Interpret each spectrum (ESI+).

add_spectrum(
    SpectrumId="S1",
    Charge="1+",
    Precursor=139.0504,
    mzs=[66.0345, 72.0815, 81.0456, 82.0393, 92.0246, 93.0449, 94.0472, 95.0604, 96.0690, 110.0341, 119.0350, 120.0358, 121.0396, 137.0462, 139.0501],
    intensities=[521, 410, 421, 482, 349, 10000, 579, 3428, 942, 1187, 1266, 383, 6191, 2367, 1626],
    annotation=["C4H4N+ (C2H3NO2 lost)", "", "", "", "", "C5H5N2+ (CH2O2 lost)", "", "C5H7N2+ (CO2 lost)", "", "", "", "", "C6H5N2O+ (H2O lost)", "", ""]
)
Tentative: Urocanic acid (C6H6N2O2, [M+H]+), C(=CC(=O)O)c1c[nH]cn1, or a close isomer. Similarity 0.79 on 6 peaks. Elutes at 21 s.

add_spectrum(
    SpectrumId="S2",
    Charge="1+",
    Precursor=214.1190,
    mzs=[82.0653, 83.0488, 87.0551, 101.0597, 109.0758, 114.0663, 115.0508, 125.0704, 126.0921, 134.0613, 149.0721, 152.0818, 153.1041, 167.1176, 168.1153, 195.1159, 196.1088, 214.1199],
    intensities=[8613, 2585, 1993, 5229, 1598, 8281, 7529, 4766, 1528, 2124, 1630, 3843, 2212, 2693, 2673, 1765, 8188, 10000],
    annotation=["C5H8N+ (C4H8N2O3 lost)", "C5H7O+ (C4H9N3O2 lost)", "C3H7N2O+ (C6H9NO2 lost)", "C5H9O2+ (C4H7N3O lost)", "C6H9N2+ (C3H7NO3 lost)", "C4H8N3O+ (C5H8O2 lost)", "C4H7N2O2+ (C5H9NO lost)", "C6H9N2O+ (C3H7NO2 lost)", "C7H12NO+ (C2H4N2O2 lost)", "C8H8NO+ (CH8N2O2 lost)", "C8H9N2O+ (CH7NO2 lost)", "C7H10N3O+ (C2H6O2 lost)", "", "", "", "", "C9H14N3O2+ (H2O lost)", "precursor"]
)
Tentative composition C9H16N3O3+. Elutes at 21 s.

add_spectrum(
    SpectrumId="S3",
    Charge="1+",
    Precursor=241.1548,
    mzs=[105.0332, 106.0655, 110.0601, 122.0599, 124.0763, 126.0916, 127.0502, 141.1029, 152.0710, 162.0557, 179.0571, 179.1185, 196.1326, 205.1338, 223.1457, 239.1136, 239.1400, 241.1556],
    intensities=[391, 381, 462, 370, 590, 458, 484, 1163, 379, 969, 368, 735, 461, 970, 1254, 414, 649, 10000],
    annotation=["C7H5O+ (C5H16N2O2 lost)", "C7H8N+ (C5H13NO3 lost)", "C6H8NO+ (C6H13NO2 lost)", "C7H8NO+ (C5H13NO2 lost)", "C7H10NO+ (C5H11NO2 lost)", "C7H12NO+ (C5H9NO2 lost)", "C5H7N2O2+ (C7H14O lost)", "C7H13N2O+ (C5H8O2 lost)", "C8H10NO2+ (C4H11NO lost)", "", "", "C10H15N2O+ (C2H6O2 lost)", "C11H18NO2+ (CH3NO lost)", "C12H17N2O+ (2 H2O lost)", "C12H19N2O2+ (H2O lost)", "", "", "precursor"]
)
Tentative composition C12H21N2O3+. Elutes at 28 s.

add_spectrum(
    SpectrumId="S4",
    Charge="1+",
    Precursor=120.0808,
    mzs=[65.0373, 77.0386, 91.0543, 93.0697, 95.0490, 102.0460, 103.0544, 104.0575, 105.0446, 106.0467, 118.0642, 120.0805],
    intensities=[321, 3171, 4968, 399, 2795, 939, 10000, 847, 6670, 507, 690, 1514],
    annotation=["", "C6H5+ (C2H5N lost)", "C7H7+ (CH3N lost)", "", "", "", "C8H7+ (NH3 lost)", "", "", "", "", "precursor"]
)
Ion formula C8H10N+; adduct and structure open. Possibly formed in the source. Elutes at 29 s.

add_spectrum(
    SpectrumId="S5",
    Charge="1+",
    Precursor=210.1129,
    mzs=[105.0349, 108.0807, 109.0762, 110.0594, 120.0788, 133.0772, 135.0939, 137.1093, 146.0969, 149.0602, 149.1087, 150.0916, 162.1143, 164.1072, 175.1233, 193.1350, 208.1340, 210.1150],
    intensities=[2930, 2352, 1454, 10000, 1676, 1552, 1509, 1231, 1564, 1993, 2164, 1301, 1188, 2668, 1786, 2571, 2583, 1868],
    annotation=["C7H5O+ (C4H11NO2 lost)", "C7H10N+ (C4H6O3 lost)", "", "C6H8NO+ (C5H8O2 lost)", "", "", "", "", "C10H12N+ (CH2O2 + H2O lost)", "C9H9O2+ (C2H7NO lost)", "", "C9H12NO+ (C2H4O2 lost)", "", "C10H14NO+ (CH2O2 lost)", "", "", "", ""]
)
Ion formula C11H16NO3+; adduct and structure open. Elutes at 32 s.
Structure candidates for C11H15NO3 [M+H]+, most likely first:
p-Lactophenetide, CCOc1ccc(NC(=O)C(C)O)cc1 (25%)
Tetrahydroindol 1, CC1c2c(c(C=O)cn2C)C(O)CC1O (3%)
none of these (72%)

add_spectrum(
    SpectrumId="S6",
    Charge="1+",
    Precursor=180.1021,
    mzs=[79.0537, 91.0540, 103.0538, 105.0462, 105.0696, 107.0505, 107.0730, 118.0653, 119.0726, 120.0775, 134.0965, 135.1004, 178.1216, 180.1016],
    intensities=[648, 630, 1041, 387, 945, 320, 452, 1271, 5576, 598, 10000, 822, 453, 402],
    annotation=["C6H7+ (C4H7NO2 lost)", "C7H7+ (C3H7NO2 lost)", "C8H7+ (C2H7NO2 lost)", "", "C8H9+ (C2H5NO2 lost)", "", "", "C8H8N+ (C2H6O2 lost)", "", "", "C9H12N+ (CH2O2 lost)", "", "", "precursor"]
)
Likely formula C10H13NO2 ([M+H]+, ion C10H14NO2+). Elutes at 33 s.
Structure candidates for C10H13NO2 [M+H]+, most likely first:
N-Methylphenylalanine, CNC(Cc1ccccc1)C(=O)O (46%)
none of these (54%)

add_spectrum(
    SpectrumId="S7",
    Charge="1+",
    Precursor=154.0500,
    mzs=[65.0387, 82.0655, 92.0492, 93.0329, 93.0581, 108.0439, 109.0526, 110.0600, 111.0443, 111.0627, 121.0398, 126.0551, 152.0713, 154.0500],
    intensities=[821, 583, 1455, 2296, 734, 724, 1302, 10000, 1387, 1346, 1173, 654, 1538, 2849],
    annotation=["C5H5+ (C2H3NO3 lost)", "C5H8N+ (C2O3 lost)", "C6H6N+ (CH2O3 lost)", "C6H5O+ (CH3NO2 lost)", "", "C6H6NO+ (CH2O2 lost)", "", "C6H8NO+ (CO2 lost)", "C6H7O2+ (HNCO lost)", "", "", "C6H8NO2+ (CO lost)", "", "precursor"]
)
Likely formula C7H7NO3 ([M+H]+, ion C7H8NO3+). Elutes at 37 s.
Structure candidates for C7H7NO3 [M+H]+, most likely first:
(4-aminophenyl) hydrogen carbonate, Nc1ccc(OC(=O)O)cc1 (22%)
3-amino-5-hydroxybenzoic acid, Nc1cc(O)cc(C(=O)O)c1 (9%)
none of these (69%)

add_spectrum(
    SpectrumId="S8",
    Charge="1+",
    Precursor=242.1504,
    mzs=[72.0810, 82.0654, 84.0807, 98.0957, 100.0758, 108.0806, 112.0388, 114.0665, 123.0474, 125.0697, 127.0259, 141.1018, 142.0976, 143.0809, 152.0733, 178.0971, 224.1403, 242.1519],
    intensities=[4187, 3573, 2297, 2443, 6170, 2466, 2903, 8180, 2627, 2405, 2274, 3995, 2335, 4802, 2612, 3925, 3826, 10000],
    annotation=["C4H10N+ (C7H10N2O3 lost)", "C5H8N+ (C6H12N2O3 lost)", "C5H10N+ (C6H10N2O3 lost)", "C6H12N+ (C5H8N2O3 lost)", "C5H10NO+ (C6H10N2O2 lost)", "C7H10N+ (C4H10N2O3 lost)", "C5H6NO2+ (C6H14N2O lost)", "C4H8N3O+ (C7H12O2 lost)", "", "C6H9N2O+ (C5H11NO2 lost)", "", "C7H13N2O+ (C4H7NO2 lost)", "C6H12N3O+ (C5H8O2 lost)", "C6H11N2O2+ (C5H9NO lost)", "", "C9H12N3O+ (C2H8O2 lost)", "C11H18N3O2+ (H2O lost)", "precursor"]
)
Formula only (level 4): C11H19N3O3, [M+H]+. Elutes at 38 s.

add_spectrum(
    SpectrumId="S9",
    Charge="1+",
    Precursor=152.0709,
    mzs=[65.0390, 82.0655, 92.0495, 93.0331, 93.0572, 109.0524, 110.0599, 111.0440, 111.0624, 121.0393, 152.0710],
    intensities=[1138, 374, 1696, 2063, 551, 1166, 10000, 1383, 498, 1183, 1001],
    annotation=["C5H5+ (C3H5NO2 lost)", "", "C6H6N+ (C2H4O2 lost)", "C6H5O+ (C2H5NO lost)", "", "", "C6H8NO+ (C2H2O lost)", "C6H7O2+ (C2H3N lost)", "", "", "precursor"]
)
Ion formula C8H10NO2+; adduct and structure open. Elutes at 40 s.

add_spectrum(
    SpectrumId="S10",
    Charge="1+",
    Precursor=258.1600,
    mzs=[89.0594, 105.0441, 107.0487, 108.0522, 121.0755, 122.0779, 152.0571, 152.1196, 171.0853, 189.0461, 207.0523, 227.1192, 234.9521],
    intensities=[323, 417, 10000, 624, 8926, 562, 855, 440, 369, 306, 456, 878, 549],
    annotation=["", "C6H5N2+ (C9H15NO lost)", "C7H7O+ (C8H13N3 lost)", "", "C7H9N2+ (C8H11NO lost)", "", "", "", "", "", "", "C14H15N2O+ (CH5N lost)", ""]
)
Likely formula C15H19N3O ([M+H]+, ion C15H20N3O+). Elutes at 55 s.
Structure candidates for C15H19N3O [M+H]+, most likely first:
4-[[2-(methylamino)ethyl-pyridin-2-ylamino]methyl]phenol, CNCCN(Cc1ccc(O)cc1)c1ccccn1 (in silico) (21%)
none of these (79%)

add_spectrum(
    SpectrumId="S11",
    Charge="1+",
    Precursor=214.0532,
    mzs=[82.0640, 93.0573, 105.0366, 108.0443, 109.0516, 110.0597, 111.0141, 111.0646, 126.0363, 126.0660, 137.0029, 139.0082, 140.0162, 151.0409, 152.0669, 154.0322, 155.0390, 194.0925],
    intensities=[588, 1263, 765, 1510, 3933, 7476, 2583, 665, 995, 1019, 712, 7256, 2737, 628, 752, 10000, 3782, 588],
    annotation=["C5H8N+ (C4H4O3S lost)", "", "C4H9OS+ (C5H3NO2 lost)", "C6H6NO+ (C3H6O2S lost)", "", "C6H8NO+ (C3H4O2S lost)", "", "", "C6H8NS+ (C3H4O3 lost)", "", "", "", "C6H6NOS+ (C3H6O2 lost)", "", "", "C7H8NOS+ (C2H4O2 lost)", "", ""]
)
Likely formula C9H11NO3S ([M+H]+, ion C9H12NO3S+). Elutes at 55 s.

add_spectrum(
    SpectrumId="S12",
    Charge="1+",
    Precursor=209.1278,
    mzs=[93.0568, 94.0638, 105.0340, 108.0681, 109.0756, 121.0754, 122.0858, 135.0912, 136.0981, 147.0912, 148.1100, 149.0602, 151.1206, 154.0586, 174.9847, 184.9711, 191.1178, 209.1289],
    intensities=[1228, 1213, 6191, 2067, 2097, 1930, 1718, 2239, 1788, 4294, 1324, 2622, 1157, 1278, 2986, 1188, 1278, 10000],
    annotation=["", "C6H8N+ (C5H9NO2 lost)", "C7H5O+ (C4H12N2O lost)", "", "C6H9N2+ (C5H8O2 lost)", "C7H9N2+ (C4H8O2 lost)", "", "C8H11N2+ (C3H6O2 lost)", "", "C9H11N2+ (C2H6O2 lost)", "", "C9H9O2+ (C2H8N2 lost)", "", "", "", "", "C11H15N2O+ (H2O lost)", "precursor"]
)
Ion formula C11H17N2O2+; adduct and structure open. Elutes at 75 s.

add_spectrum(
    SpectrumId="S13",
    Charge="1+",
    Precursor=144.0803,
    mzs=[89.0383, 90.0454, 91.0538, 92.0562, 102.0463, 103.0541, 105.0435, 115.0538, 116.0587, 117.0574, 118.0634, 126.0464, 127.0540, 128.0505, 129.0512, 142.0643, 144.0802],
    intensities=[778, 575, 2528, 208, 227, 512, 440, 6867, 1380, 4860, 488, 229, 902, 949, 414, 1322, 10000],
    annotation=["C7H5+ (C3H5N lost)", "", "C7H7+ (C3H3N lost)", "", "", "C8H7+ (C2H3N lost)", "", "C9H7+ (CH3N lost)", "", "", "", "", "C10H7+ (NH3 lost)", "C9H6N+ (CH4 lost)", "", "", "precursor"]
)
Ion formula C10H10N+; adduct and structure open. Elutes at 76 s.

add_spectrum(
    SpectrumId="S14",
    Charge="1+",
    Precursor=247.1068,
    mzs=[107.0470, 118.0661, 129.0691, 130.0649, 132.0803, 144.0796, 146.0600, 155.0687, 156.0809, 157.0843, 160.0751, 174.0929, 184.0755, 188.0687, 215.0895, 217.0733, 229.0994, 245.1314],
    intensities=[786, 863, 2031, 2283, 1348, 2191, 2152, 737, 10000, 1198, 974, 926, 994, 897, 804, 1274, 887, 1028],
    annotation=["", "C8H8N+ (C5H7NO3 lost)", "C10H9+ (C3H6N2O3 lost)", "C9H8N+ (C4H7NO3 lost)", "C9H10N+ (C4H5NO3 lost)", "C10H10N+ (C3H5NO3 lost)", "C9H8NO+ (C4H7NO2 lost)", "C8H11O3+ (C5H4N2 lost)", "C11H10N+ (C2H5NO3 lost)", "", "C10H10NO+ (C3H5NO2 lost)", "C11H12NO+ (C2H3NO2 lost)", "C12H10NO+ (CH5NO2 lost)", "C11H10NO2+ (C2H5NO lost)", "", "", "C13H13N2O2+ (H2O lost)", ""]
)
Likely formula C13H14N2O3 ([M+H]+, ion C13H15N2O3+). Elutes at 87 s.
Structure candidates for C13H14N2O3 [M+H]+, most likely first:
O=C(O)C1Cc2c([nH]c3ccccc23)C(CO)N1 (38%)
3-(2-acetyl-1H-indol-3-yl)-2-aminopropanoic acid, CC(=O)c1[nH]c2ccccc2c1CC(N)C(=O)O (4%)
3-(3-acetylindol-3-yl)-2-aminopropanoic acid, CC(=O)C1(CC(N)C(=O)O)C=Nc2ccccc21 (3%)
none of these (55%)

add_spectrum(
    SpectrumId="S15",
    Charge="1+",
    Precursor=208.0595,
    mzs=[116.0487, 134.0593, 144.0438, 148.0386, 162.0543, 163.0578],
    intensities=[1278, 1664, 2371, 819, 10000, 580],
    annotation=["C8H6N+ (C2H4O4 lost)", "C8H8NO+ (C2H2O3 lost)", "C9H6NO+ (CH2O2 + H2O lost)", "C8H6NO2+ (C2H4O2 lost)", "C9H8NO2+ (CH2O2 lost)", ""]
)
Likely formula C10H9NO4 ([M+H]+, ion C10H10NO4+). Likely class: Indoles and derivatives. Elutes at 91 s.
Structure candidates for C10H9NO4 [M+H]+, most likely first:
2-(7-hydroxy-2-oxo-1,3-dihydroindol-3-yl)acetic acid, O=C(O)CC1C(=O)Nc2c(O)cccc21 (14%)
2-(6-hydroxy-2-oxo-1,3-dihydroindol-3-yl)acetic acid, O=C(O)CC1C(=O)Nc2cc(O)ccc21 (5%)
2-(5-hydroxy-2-oxo-1,3-dihydroindol-3-yl)acetic acid, O=C(O)CC1C(=O)Nc2ccc(O)cc21 (in silico) (3%)
none of these (78%)

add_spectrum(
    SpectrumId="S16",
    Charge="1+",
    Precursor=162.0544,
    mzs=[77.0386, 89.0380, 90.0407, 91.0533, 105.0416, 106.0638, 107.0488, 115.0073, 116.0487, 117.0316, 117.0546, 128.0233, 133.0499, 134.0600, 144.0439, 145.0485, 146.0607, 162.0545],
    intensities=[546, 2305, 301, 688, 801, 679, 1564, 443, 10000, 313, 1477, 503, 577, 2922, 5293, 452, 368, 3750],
    annotation=["C6H5+ (C3H3NO2 lost)", "C7H5+ (C2H3NO2 lost)", "", "C7H7+ (C2HNO2 lost)", "", "C7H8N+ (C2O2 lost)", "C7H7O+ (C2HNO lost)", "", "C8H6N+ (CH2O2 lost)", "", "", "", "", "C8H8NO+ (CO lost)", "C9H6NO+ (H2O lost)", "", "", "precursor"]
)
Ion formula C9H8NO2+; adduct and structure open. Likely class: Quinolines and derivatives. May be an in-source fragment of S15. Elutes at 91 s.

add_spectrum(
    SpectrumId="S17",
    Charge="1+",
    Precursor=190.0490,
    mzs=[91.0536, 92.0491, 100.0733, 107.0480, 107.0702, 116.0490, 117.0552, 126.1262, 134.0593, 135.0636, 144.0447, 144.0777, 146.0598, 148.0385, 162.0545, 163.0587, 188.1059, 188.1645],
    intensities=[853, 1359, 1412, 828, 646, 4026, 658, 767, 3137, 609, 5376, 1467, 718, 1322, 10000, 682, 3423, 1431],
    annotation=["C7H7+ (C3HNO3 lost)", "C6H6N+ (C4H2O3 lost)", "", "C7H7O+ (C3HNO2 lost)", "", "C8H6N+ (C2H2O3 lost)", "", "", "C8H8NO+ (C2O2 lost)", "", "C9H6NO+ (CH2O2 lost)", "", "C9H8NO+ (CO2 lost)", "C8H6NO2+ (C2H2O lost)", "C9H8NO2+ (CO lost)", "", "", ""]
)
Ion formula C10H8NO3+; adduct and structure open. Elutes at 93 s.

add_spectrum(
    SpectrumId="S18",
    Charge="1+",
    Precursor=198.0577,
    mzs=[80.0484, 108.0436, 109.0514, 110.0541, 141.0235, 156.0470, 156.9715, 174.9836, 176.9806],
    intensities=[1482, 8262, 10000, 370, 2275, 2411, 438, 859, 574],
    annotation=["C5H6N+ (C4H6O2S lost)", "C6H6NO+ (C3H6OS lost)", "", "", "", "C7H10NOS+ (C2H2O lost)", "", "", ""]
)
Ion formula C9H12NO2S+; adduct and structure open. Elutes at 145 s.

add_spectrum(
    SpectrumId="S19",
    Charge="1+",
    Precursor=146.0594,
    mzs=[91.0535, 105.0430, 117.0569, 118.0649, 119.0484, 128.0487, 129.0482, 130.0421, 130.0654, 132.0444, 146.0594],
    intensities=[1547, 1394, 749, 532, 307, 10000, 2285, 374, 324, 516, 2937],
    annotation=["C7H7+ (C2HNO lost)", "", "", "C8H8N+ (CO lost)", "", "C9H6N+ (H2O lost)", "", "", "", "C8H6NO+ (CH2 lost)", "precursor"]
)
Ion formula C9H8NO+; adduct and structure open. Possibly formed in the source. Elutes at 152 s.

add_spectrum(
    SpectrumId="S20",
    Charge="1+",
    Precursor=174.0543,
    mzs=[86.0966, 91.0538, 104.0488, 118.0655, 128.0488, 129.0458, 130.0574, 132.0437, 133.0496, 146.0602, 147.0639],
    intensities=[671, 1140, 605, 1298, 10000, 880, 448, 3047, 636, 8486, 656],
    annotation=["", "C7H7+ (C3HNO2 lost)", "C7H6N+ (C3H2O2 lost)", "C8H8N+ (C2O2 lost)", "C9H6N+ (CH2O2 lost)", "", "", "C8H6NO+ (C2H2O lost)", "", "C9H8NO+ (CO lost)", ""]
)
Ion formula C10H8NO2+; adduct and structure open. Elutes at 156 s.
Structure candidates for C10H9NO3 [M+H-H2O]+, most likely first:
(2-oxo-2,3-dihydro-1H-indol-3-yl)acetic acid, O=C(O)CC1C(O)=Nc2ccccc21 (30%)
none of these (70%)

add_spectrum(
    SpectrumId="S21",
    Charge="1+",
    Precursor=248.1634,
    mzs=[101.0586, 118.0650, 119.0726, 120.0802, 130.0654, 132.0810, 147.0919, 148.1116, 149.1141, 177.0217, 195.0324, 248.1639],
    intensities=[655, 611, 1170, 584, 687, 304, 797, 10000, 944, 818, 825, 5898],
    annotation=["C5H9O2+ (C10H13N lost)", "C8H8N+ (C7H14O2 lost)", "", "C8H10N+ (C7H12O2 lost)", "C9H8N+ (C6H14O2 lost)", "", "", "C10H14N+ (C5H8O2 lost)", "", "", "", "precursor"]
)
Ion formula C15H22NO2+; adduct and structure open. Elutes at 162 s.

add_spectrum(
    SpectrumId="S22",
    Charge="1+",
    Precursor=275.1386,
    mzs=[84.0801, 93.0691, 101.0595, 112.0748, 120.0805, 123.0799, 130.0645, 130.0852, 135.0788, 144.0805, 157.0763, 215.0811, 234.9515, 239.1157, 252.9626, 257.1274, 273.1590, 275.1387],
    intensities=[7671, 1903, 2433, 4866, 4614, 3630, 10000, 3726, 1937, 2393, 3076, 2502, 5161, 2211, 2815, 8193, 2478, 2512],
    annotation=["C5H10N+ (C10H9NO3 lost)", "C7H9+ (C8H10N2O3 lost)", "C5H9O2+ (C10H10N2O lost)", "C6H10NO+ (C9H9NO2 lost)", "C8H10N+ (C7H9NO3 lost)", "C8H11O+ (C7H8N2O2 lost)", "C9H8N+ (C6H11NO3 lost)", "C6H12NO2+ (C9H7NO lost)", "C9H11O+ (C6H8N2O2 lost)", "C10H10N+ (C5H9NO3 lost)", "C10H9N2+ (C5H10O3 lost)", "C12H11N2O2+ (C3H8O lost)", "", "C15H15N2O+ (2 H2O lost)", "", "C15H17N2O2+ (H2O lost)", "", "precursor"]
)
Tentative composition C15H19N2O3+. Elutes at 165 s.

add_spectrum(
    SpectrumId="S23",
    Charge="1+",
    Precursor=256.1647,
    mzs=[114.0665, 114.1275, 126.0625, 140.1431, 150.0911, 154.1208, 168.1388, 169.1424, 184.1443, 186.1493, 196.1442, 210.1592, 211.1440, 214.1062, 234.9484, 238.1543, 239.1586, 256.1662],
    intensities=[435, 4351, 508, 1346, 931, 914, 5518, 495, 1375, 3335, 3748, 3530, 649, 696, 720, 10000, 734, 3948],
    annotation=["C4H8N3O+ (C8H14O2 lost)", "C7H16N+ (C5H6N2O3 lost)", "", "C9H18N+ (C3H4N2O3 lost)", "C9H12NO+ (C3H10N2O2 lost)", "C9H16NO+ (C3H6N2O2 lost)", "C10H18NO+ (C2H4N2O2 lost)", "", "C9H18N3O+ (C3H4O2 lost)", "C10H20NO2+ (C2H2N2O lost)", "C10H18N3O+ (C2H4O2 lost)", "C11H20N3O+ (CH2O2 lost)", "C11H19N2O2+ (CH3NO lost)", "", "", "C12H20N3O2+ (H2O lost)", "", "precursor"]
)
Likely formula C12H21N3O3 ([M+H]+, ion C12H22N3O3+). Elutes at 171 s.

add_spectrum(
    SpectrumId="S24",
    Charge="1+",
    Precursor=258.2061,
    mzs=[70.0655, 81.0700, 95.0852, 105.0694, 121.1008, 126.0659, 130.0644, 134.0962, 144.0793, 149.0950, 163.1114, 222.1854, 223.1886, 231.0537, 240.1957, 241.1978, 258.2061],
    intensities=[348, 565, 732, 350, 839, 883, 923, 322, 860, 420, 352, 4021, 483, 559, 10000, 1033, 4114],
    annotation=["", "C6H9+ (C8H19NO3 lost)", "C7H11+ (C7H17NO3 lost)", "", "C9H13+ (C5H15NO3 lost)", "", "", "", "", "", "", "C14H24NO+ (2 H2O lost)", "", "", "C14H26NO2+ (H2O lost)", "", "precursor"]
)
Likely formula C14H27NO3 ([M+H]+, ion C14H28NO3+). Elutes at 177 s.
Structure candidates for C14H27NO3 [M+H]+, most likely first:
CC1NC(CCCCCCCC(=O)O)CCC1O (20%)
none of these (80%)

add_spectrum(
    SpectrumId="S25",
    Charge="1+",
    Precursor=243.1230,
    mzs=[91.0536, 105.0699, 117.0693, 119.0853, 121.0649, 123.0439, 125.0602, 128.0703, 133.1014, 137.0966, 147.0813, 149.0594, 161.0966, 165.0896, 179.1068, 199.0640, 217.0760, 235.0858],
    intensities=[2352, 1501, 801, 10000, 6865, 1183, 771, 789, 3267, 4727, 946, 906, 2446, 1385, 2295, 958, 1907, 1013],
    annotation=["C7H7+ (C5H12O5 lost)", "C8H9+ (C4H10O5 lost)", "C9H9+ (C3H10O5 lost)", "C9H11+ (C3H8O5 lost)", "C8H9O+ (C4H10O4 lost)", "C7H7O2+ (C5H12O3 lost)", "C7H9O2+ (C5H10O3 lost)", "", "C10H13+ (C2H6O5 lost)", "C9H13O+ (C3H6O4 lost)", "C10H11O+ (C2H8O4 lost)", "C9H9O2+ (C3H10O3 lost)", "C11H13O+ (CH6O4 lost)", "C10H13O2+ (C2H6O3 lost)", "C11H15O2+ (CH2O2 + H2O lost)", "", "", ""]
)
Likely formula C12H18O5 ([M+H]+, ion C12H19O5+). Elutes at 182 s.

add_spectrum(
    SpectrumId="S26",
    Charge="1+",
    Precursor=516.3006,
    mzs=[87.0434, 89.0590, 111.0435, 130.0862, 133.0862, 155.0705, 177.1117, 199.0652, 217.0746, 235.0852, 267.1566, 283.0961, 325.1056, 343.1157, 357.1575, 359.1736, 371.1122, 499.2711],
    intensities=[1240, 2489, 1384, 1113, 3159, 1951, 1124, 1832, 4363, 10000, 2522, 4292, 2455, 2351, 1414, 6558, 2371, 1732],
    annotation=["C4H7O2+", "C4H9O2+", "C6H7O2+", "", "C6H13O3+", "C8H11O3+", "C8H17O4+", "", "", "", "C15H23O4+", "C17H15O4+", "", "", "", "", "", "C22H43O12+ (NH3 lost)"]
)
Ion formula C22H46NO12+; adduct and structure open. Elutes at 185 s.

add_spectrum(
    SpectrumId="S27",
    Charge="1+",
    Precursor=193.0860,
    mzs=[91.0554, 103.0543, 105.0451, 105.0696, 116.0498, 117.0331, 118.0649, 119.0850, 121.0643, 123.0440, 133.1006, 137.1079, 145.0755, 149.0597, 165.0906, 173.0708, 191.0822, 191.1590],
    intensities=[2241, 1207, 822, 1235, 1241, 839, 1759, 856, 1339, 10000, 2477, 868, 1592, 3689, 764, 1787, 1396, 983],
    annotation=["C7H7+ (C4H6O3 lost)", "C8H7+ (C3H6O3 lost)", "", "C8H9+ (C3H4O3 lost)", "", "C8H5O+ (C3H8O2 lost)", "", "C9H11+ (C2H2O3 lost)", "C8H9O+ (C3H4O2 lost)", "C7H7O2+ (C4H6O lost)", "", "", "", "C9H9O2+ (C2H4O lost)", "C10H13O2+ (CO lost)", "", "", ""]
)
Ion formula C11H13O3+; adduct and structure open. Elutes at 185 s.

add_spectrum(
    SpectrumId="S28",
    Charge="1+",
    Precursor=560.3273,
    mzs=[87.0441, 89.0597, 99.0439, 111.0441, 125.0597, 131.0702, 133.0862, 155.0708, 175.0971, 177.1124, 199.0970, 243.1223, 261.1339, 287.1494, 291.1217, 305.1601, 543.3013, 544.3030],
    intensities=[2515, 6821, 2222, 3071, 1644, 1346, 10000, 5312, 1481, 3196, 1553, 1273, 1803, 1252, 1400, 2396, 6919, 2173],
    annotation=["C4H7O2+", "C4H9O2+", "C5H7O2+", "C6H7O2+", "C7H9O2+", "C6H11O3+", "C6H13O3+", "C8H11O3+", "C8H15O4+", "C8H17O4+", "C10H15O4+", "C12H19O5+", "C12H21O6+", "C14H23O6+", "C16H19O5+", "C14H25O7+", "C24H47O13+ (NH3 lost)", ""]
)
Likely formula C24H46O13 ([M+NH4]+, ion C24H50NO13+). Elutes at 190 s.

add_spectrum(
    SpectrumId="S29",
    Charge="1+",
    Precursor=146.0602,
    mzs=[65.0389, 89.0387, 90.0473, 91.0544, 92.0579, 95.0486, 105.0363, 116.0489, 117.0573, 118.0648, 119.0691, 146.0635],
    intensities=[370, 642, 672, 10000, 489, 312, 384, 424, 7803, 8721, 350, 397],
    annotation=["", "C7H5+ (C2H3NO lost)", "", "C7H7+ (C2HNO lost)", "", "", "", "C8H6N+ (CH2O lost)", "", "C8H8N+ (CO lost)", "", ""]
)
Ion formula C9H8NO+; adduct and structure open. Elutes at 193 s.

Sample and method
Sample origin: Homo sapiens
MS platform: impact
Study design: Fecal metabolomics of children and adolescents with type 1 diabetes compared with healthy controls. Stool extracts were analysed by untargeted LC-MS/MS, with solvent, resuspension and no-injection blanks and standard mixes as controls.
Sample metadata: method: C18 reverse phase, positive ESI, Bruker Maxis Impact; material: feces; extract: methanol-water (1:1); clinical group: type 1 diabetes
Dataset: SEED Grants - - Fecal
